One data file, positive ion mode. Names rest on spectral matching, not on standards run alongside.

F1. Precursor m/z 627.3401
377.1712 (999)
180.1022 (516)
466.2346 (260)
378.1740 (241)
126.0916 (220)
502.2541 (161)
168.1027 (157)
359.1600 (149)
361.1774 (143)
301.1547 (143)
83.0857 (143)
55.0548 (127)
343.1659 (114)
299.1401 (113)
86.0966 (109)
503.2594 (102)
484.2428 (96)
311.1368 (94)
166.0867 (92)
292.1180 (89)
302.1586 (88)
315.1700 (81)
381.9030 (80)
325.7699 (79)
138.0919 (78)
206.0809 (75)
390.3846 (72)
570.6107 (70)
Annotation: Likely formula C33H46N4O8 ([M+H]+, ion C33H47N4O8+). Class: Tetrapyrroles and derivatives. Estimated probability 0.94. It comes off at 3.8 min.

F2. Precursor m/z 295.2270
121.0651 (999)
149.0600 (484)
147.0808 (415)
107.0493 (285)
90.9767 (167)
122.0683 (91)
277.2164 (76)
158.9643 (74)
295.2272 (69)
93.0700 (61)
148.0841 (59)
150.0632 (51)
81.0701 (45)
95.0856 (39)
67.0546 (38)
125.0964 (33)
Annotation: Composition C18H31O3+; not identified further. Estimated probability 1.00. It comes off at 4.1 min.

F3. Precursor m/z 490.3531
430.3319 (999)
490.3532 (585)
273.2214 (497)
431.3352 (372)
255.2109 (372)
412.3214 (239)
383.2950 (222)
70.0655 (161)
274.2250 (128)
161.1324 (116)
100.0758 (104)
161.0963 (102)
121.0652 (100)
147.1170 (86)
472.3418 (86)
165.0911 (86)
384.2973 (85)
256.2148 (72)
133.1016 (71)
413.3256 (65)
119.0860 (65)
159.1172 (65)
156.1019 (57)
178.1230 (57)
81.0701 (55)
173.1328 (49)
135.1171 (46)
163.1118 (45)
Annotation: Main product ions: 430.3319 C27H44NO3+, 273.2214 C19H29O+, 255.2109 C19H27+. Likely formula C29H47NO5 ([M+H]+, ion C29H48NO5+). Estimated probability 0.93. It comes off at 4.2 min.
Ranked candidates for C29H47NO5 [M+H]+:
- 15% CC(=O)OC1CC(CO)CNC12OC1CC3C4CCC5CC(O)CCC5(C)C4CCC3(C)C1C2C (in silico)
- 3% CC(=O)OC1CCC2(C)C(CCC3C2CCC2(C)C3CC3OC4(NCC(CO)CC4O)C(C)C32)C1 (in silico)
- 82% something else

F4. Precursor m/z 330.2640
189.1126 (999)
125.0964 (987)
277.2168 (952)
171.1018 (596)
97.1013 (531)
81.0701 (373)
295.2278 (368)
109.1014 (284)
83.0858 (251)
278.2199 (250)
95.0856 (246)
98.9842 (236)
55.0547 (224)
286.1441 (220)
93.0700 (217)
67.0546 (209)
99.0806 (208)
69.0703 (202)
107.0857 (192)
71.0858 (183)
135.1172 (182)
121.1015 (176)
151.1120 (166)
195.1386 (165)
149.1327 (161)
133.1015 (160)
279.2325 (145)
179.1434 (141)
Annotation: Likely formula C18H32O4 ([M+NH4]+, ion C18H36NO4+). Class: Fatty Acyls. Estimated probability 0.96. It comes off at 4.6 min.

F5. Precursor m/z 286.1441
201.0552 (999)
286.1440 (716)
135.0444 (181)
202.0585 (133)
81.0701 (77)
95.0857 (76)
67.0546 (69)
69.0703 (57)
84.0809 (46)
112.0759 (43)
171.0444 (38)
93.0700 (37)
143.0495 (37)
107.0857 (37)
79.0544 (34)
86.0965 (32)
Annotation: Tentative: Piperine (C17H19NO3, [M+H]+), O=C(C=CC=Cc1ccc2c(c1)OCO2)N1CCCCC1, or a close isomer. Compound class: Alkaloids and derivatives. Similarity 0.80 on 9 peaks. It comes off at 4.8 min.

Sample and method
Organism: Homo sapiens
Mass spectrometer: Q Exactive
This injection: method: Q Exactive, C18 reverse phase, positive mode; material form: aqueous; extract: methanol-water (1:1); treatment: vegan diet; material: feces
Title: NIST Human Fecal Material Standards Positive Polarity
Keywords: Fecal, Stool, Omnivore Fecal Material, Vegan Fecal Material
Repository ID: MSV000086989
